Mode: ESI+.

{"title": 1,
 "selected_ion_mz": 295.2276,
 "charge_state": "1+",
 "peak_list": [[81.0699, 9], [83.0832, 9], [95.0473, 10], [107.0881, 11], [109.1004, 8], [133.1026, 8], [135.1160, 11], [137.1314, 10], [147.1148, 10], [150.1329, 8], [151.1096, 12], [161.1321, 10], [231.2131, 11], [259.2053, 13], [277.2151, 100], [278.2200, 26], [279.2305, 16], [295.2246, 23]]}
The ion is C18H31O3+. Estimated probability 1.00. RT 6.2 min.
Annotated peaks: m/z 81.0699 C6H9+ | m/z 109.1004 C8H13+ | m/z 135.1160 C10H15+ | m/z 161.1321 C12H17+ | m/z 259.2053 C18H27O+ (2 H2O lost) | m/z 277.2151 C18H29O2+ (H2O lost) | m/z 295.2246 C18H31O3+ precursor

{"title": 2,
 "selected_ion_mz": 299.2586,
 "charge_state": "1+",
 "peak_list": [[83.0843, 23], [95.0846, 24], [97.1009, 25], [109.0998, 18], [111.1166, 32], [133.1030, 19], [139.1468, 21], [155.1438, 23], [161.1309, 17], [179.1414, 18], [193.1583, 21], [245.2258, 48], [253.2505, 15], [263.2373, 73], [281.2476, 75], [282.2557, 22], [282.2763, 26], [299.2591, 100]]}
The ion is C18H35O3+. Estimated probability 1.00. RT 5.6 min.
Annotated peaks: m/z 95.0846 C7H11+ | m/z 97.1009 C7H13+ | m/z 111.1166 C8H15+ | m/z 155.1438 C10H19O+ | m/z 245.2258 C18H29+ (3 H2O lost) | m/z 263.2373 C18H31O+ (2 H2O lost) | m/z 281.2476 C18H33O2+ (H2O lost) | m/z 299.2591 C18H35O3+ precursor

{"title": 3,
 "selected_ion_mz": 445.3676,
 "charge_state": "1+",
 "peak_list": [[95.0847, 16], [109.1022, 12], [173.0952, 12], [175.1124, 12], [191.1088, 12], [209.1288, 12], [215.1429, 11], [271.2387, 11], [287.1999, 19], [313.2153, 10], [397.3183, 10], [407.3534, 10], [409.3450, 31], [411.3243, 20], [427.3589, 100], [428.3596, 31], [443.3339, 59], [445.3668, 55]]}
The ion is C29H49O3+. Estimated probability 0.92. RT 7.7 min.
Annotated peaks: m/z 95.0847 C7H11+ | m/z 109.1022 C8H13+ | m/z 173.0952 C12H13O+ | m/z 175.1124 C12H15O+ | m/z 215.1429 C15H19O+ | m/z 287.1999 C19H27O2+ | m/z 407.3534 C26H47O3+ (C3H2 lost) | m/z 409.3450 C29H45O+ (2 H2O lost) | m/z 411.3243 C28H43O2+ (CH6O lost) | m/z 427.3589 C29H47O2+ (H2O lost) | m/z 445.3668 C29H49O3+ precursor

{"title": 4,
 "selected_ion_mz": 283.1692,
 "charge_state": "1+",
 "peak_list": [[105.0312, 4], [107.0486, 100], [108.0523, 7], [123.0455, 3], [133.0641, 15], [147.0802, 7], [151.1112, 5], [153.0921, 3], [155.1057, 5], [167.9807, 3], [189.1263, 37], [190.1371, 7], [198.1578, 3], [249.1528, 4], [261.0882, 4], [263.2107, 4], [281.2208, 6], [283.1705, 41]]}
The ion is C19H23O2+. Estimated probability 1.00. RT 3.7 min.
Ranked candidates for C19H24O3 [M+H-H2O]+: Centrolobol, Oc1ccc(CCCCC(O)CCc2ccc(O)cc2)cc1 (0.10) | something else (0.90)
Annotated peaks: m/z 107.0486 C7H7O+ | m/z 133.0641 C9H9O+ | m/z 147.0802 C10H11O+ | m/z 151.1112 C10H15O+ | m/z 155.1057 C9H15O2+ | m/z 189.1263 C13H17O+ (C6H6O lost) | m/z 283.1705 C19H23O2+ precursor

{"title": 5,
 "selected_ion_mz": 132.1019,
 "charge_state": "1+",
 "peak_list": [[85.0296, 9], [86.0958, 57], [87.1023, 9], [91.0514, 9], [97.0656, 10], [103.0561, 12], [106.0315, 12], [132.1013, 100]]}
Ion C6H14NO2+, likely [M+H]+ of C6H13NO2; structure open. Estimated probability 0.95. RT 3.8 min.
Ranked candidates for C6H13NO2 [M+H]+: Leucine, CC(C)CC(N)C(=O)O (0.28) | something else (0.72)
Annotated peaks: m/z 86.0958 C5H12N+ (CH2O2 lost) | m/z 97.0656 C6H9O+ (H2O + NH3 lost) | m/z 132.1013 C6H14NO2+ precursor

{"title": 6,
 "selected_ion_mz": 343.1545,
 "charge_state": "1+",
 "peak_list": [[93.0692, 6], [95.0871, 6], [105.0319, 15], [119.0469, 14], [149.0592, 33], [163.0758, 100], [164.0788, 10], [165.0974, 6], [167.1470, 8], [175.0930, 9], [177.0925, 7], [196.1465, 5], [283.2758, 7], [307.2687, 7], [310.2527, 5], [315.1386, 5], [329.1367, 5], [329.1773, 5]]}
Ion C20H23O5+, likely [M+H]+ of C20H22O5; structure open. Estimated probability 0.98. RT 5.8 min.
Ranked candidates for C20H22O5 [M+H]+: Di(propylene glycol) dibenzoate, CC(COCC(C)OC(=O)c1ccccc1)OC(=O)c1ccccc1 (0.42) | something else (0.58)
Annotated peaks: m/z 93.0692 C7H9+ | m/z 149.0592 C9H9O2+ | m/z 163.0758 C10H11O2+ | m/z 329.1367 C19H21O5+ (CH2 lost)

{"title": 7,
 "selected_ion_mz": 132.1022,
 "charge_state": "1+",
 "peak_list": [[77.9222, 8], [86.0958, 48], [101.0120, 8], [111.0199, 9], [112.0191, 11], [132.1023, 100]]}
Ion C6H14NO2+, likely [M+H]+ of C6H13NO2; structure open. Likely class: Carboxylic acids and derivatives. Estimated probability 0.95. RT 7.4 min.
Ranked candidates for C6H13NO2 [M+H]+: Isoleucine, CCC(C)C(N)C(=O)O (0.19) | Leucine, CC(C)CC(N)C(=O)O (0.05) | something else (0.76)
Annotated peaks: m/z 86.0958 C5H12N+ (CH2O2 lost) | m/z 132.1023 C6H14NO2+ precursor

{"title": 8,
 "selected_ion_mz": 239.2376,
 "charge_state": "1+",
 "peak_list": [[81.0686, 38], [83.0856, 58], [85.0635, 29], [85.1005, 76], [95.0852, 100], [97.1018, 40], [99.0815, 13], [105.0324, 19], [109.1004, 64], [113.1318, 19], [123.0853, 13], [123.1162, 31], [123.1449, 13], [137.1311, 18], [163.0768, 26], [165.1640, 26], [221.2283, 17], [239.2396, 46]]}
The ion is C16H31O+. Likely class: Fatty Acyls. Estimated probability 1.00. RT 7.7 min.
Annotated peaks: m/z 83.0856 C6H11+ | m/z 85.1005 C6H13+ | m/z 95.0852 C7H11+ | m/z 97.1018 C7H13+ | m/z 99.0815 C6H11O+ | m/z 109.1004 C8H13+ | m/z 113.1318 C8H17+ | m/z 123.1162 C9H15+ | m/z 165.1640 C12H21+ (C4H10O lost) | m/z 239.2396 C16H31O+ precursor

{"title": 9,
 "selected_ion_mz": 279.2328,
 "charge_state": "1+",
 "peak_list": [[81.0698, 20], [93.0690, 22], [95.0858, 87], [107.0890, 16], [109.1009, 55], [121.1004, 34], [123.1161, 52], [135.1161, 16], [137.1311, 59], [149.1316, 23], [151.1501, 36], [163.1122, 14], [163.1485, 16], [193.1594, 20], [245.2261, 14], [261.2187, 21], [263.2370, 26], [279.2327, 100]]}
The ion is C18H31O2+. Estimated probability 1.00. RT 6.1 min.
Annotated peaks: m/z 81.0698 C6H9+ | m/z 93.0690 C7H9+ | m/z 95.0858 C7H11+ | m/z 109.1009 C8H13+ | m/z 121.1004 C9H13+ | m/z 123.1161 C9H15+ | m/z 135.1161 C10H15+ | m/z 149.1316 C11H17+ | m/z 163.1122 C11H15O+ | m/z 163.1485 C12H19+ | m/z 193.1594 C13H21O+ (C5H10O lost) | m/z 279.2327 C18H31O2+ precursor

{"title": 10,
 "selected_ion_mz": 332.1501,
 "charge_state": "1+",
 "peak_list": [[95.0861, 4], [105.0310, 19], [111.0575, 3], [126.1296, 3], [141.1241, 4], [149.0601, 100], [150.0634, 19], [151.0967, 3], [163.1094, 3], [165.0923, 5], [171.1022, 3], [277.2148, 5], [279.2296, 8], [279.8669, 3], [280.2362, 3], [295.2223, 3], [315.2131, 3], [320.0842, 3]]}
The ion is C18H22NO5+. Estimated probability 0.96. RT 5.2 min.
Annotated peaks: m/z 95.0861 C7H11+ | m/z 149.0601 C9H9O2+

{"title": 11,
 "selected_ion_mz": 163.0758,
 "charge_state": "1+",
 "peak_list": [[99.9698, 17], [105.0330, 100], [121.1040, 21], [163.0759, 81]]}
The ion is C10H11O2+. Possibly formed in the source. Estimated probability 1.00. RT 7.2 min.
Annotated peaks: m/z 105.0330 C7H5O+ (C3H6O lost) | m/z 163.0759 C10H11O2+ precursor

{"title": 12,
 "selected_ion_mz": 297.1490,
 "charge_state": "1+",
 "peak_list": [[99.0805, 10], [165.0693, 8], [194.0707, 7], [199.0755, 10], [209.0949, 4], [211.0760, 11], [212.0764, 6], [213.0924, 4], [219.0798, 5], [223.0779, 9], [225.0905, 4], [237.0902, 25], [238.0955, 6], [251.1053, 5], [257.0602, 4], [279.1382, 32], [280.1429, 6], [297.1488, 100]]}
The ion is C19H21O3+. Estimated probability 1.00. RT 3.8 min.
Annotated peaks: m/z 99.0805 C6H11O+ | m/z 165.0693 C13H9+ | m/z 199.0755 C13H11O2+ (C6H10O lost) | m/z 209.0949 C15H13O+ (C4H8O2 lost) | m/z 211.0760 C14H11O2+ (C5H10O lost) | m/z 219.0798 C16H11O+ (C3H10O2 lost) | m/z 225.0905 C15H13O2+ (C4H8O lost) | m/z 237.0902 C16H13O2+ (C3H8O lost) | m/z 251.1053 C17H15O2+ (C2H6O lost) | m/z 279.1382 C19H19O2+ (H2O lost) | m/z 297.1488 C19H21O3+ precursor

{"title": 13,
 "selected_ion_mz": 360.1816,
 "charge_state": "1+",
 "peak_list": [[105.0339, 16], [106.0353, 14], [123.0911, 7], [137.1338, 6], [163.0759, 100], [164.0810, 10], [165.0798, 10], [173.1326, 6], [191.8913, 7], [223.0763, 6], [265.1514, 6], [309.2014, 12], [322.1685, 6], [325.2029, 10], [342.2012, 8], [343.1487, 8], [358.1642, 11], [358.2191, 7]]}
The ion is C20H26NO5+. Estimated probability 0.92. RT 4.0 min.
Annotated peaks: m/z 105.0339 C7H5O+ | m/z 163.0759 C10H11O2+ | m/z 173.1326 C13H17+

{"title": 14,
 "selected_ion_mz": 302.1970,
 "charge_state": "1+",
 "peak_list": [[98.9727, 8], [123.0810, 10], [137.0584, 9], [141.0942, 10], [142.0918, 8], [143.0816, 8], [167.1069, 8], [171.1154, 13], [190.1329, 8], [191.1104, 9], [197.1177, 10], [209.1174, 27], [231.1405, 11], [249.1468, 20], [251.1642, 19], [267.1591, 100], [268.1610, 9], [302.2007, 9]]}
The ion is C15H28NO5+. Estimated probability 0.90. RT 3.2 min.
Annotated peaks: m/z 123.0810 C8H11O+ | m/z 167.1069 C10H15O2+ | m/z 197.1177 C11H17O3+ | m/z 209.1174 C12H17O3+ (C3H11NO2 lost) | m/z 267.1591 C15H23O4+ (H2O + NH3 lost)

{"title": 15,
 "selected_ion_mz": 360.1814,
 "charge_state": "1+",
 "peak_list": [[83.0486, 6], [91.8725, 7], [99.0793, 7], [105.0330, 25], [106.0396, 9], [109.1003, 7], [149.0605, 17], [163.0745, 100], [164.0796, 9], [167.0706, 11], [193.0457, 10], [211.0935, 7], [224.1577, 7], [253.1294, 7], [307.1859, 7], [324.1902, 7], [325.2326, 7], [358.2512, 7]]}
The ion is C20H26NO5+. Estimated probability 0.97. RT 4.6 min.
Annotated peaks: m/z 83.0486 C5H7O+ | m/z 105.0330 C7H5O+ | m/z 109.1003 C8H13+ | m/z 149.0605 C9H9O2+ | m/z 163.0745 C10H11O2+ | m/z 167.0706 C9H11O3+

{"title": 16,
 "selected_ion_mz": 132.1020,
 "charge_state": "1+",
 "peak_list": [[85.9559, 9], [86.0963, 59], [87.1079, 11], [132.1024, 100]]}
Ion C6H14NO2+, likely [M+H]+ of C6H13NO2; structure open. Likely class: Carboxylic acids and derivatives. Estimated probability 0.97. RT 9.3 min.
Ranked candidates for C6H13NO2 [M+H]+: Isoleucine, CCC(C)C(N)C(=O)O (0.26) | Leucine, CC(C)CC(N)C(=O)O (0.04) | something else (0.70)
Annotated peaks: m/z 86.0963 C5H12N+ (CH2O2 lost) | m/z 132.1024 C6H14NO2+ precursor

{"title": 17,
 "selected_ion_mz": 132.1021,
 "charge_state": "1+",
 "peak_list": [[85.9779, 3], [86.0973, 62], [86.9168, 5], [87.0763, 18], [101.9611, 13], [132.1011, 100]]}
Ion C6H14NO2+, likely [M+H]+ of C6H13NO2; structure open. Likely class: Carboxylic acids and derivatives. Estimated probability 0.92. RT 3.8 min.
Ranked candidates for C6H13NO2 [M+H]+: Leucine, CC(C)CC(N)C(=O)O (0.04) | Isoleucine, CCC(C)C(N)C(=O)O (0.04) | 2-hydroxy-3,3-dimethylbutanamide, CC(C)(C)C(O)C(N)=O (in silico) (0.03) | something else (0.89)
Annotated peaks: m/z 86.0973 C5H12N+ (CH2O2 lost) | m/z 132.1011 C6H14NO2+ precursor

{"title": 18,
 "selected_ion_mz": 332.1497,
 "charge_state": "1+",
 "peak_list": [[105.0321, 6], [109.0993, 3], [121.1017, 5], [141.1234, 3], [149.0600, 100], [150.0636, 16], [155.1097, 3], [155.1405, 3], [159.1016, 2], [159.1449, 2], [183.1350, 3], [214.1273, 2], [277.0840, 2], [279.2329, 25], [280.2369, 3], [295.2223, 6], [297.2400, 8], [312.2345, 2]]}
The ion is C18H22NO5+. Estimated probability 0.96. RT 4.9 min.
Annotated peaks: m/z 121.1017 C9H13+ | m/z 149.0600 C9H9O2+

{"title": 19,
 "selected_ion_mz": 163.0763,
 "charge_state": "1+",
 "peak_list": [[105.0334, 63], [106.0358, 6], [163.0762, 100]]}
The ion is C10H11O2+. Estimated probability 1.00. RT 4.1 min.
Ranked candidates: Allyl benzoate, C=CCOC(=O)c1ccccc1 as [M+H]+ (0.28) | Benzoylacetone, CC(=O)CC(=O)c1ccccc1 as [M+H]+ (0.11) | 3-hydroxypropyl benzoate, O=C(OCCCO)c1ccccc1 as [M+H-H2O]+ (0.06) | something else (0.55)
Annotated peaks: m/z 105.0334 C7H5O+ (C3H6O lost) | m/z 163.0762 C10H11O2+ precursor

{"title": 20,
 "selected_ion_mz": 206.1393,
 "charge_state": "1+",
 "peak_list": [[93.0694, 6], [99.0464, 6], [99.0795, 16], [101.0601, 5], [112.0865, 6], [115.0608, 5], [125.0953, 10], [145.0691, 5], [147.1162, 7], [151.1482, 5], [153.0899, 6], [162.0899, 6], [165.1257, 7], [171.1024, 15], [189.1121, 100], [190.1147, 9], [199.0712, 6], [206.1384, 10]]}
The ion is C9H20NO4+. Estimated probability 0.95. RT 3.2 min.
Annotated peaks: m/z 93.0694 C7H9+ | m/z 99.0795 C6H11O+ | m/z 101.0601 C5H9O2+ | m/z 125.0953 C8H13O+ (CH7NO3 lost) | m/z 171.1024 C9H15O3+ (H2O + NH3 lost) | m/z 189.1121 C9H17O4+ (NH3 lost) | m/z 206.1384 C9H20NO4+ precursor

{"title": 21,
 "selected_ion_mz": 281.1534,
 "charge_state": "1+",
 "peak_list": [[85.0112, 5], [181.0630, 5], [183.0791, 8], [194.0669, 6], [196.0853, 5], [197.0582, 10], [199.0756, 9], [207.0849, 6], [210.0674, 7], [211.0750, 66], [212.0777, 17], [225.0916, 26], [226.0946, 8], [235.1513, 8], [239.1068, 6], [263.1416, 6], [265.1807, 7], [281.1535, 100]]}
The ion is C19H21O2+. Estimated probability 0.97. RT 4.6 min.
Ranked candidates for C19H20O2 [M+H]+: 4-O-Methylhonokiol, C=CCc1ccc(O)c(-c2ccc(OC)c(CC=C)c2)c1 (0.31) | 4-(4-methoxy-2-prop-2-enylphenyl)-2-prop-2-enylphenol, C=CCc1cc(-c2ccc(OC)cc2CC=C)ccc1O (0.05) | [1,1'-Biphenyl]-4-ol, 2'-methoxy-3,5'-di-2-propenyl-, C=CCc1ccc(OC)c(-c2ccc(O)c(CC=C)c2)c1 (0.05) | 4-(4-methoxy-3-prop-2-enylphenyl)-2-prop-2-enylphenol, C=CCc1cc(-c2ccc(OC)c(CC=C)c2)ccc1O (0.04) | 2-(2-methoxy-5-prop-2-enylphenyl)-4-prop-2-enylphenol, C=CCc1ccc(O)c(-c2cc(CC=C)ccc2OC)c1 (0.04) | something else (0.51)
Annotated peaks: m/z 199.0756 C13H11O2+ (C6H10 lost) | m/z 210.0674 C14H10O2+• | m/z 211.0750 C14H11O2+ (C5H10 lost) | m/z 225.0916 C15H13O2+ (C4H8 lost) | m/z 239.1068 C16H15O2+ (C3H6 lost) | m/z 263.1416 C19H19O+ (H2O lost) | m/z 281.1535 C19H21O2+ precursor

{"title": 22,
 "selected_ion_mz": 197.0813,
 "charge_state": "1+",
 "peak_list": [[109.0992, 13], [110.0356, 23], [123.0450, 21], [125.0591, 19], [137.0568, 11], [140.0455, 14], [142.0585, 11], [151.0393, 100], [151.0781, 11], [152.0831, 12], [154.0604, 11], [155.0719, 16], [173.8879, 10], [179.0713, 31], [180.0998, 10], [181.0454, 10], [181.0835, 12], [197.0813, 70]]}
The ion is C10H13O4+. Estimated probability 1.00. RT 2.3 min.
Annotated peaks: m/z 110.0356 C6H6O2+• | m/z 123.0450 C7H7O2+ (C3H6O2 lost) | m/z 125.0591 C7H9O2+ (C3H4O2 lost) | m/z 151.0393 C8H7O3+ (C2H6O lost) | m/z 152.0831 C9H12O2+• | m/z 179.0713 C10H11O3+ (H2O lost) | m/z 197.0813 C10H13O4+ precursor

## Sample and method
Organism or sample type: Homo sapiens
Acquired on: maXis
Preparation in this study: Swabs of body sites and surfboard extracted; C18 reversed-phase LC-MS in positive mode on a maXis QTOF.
This injection: material: skin swab: Eye; method: C18 reversed phase, positive mode, maXis
Study: Surferbiome Ireland
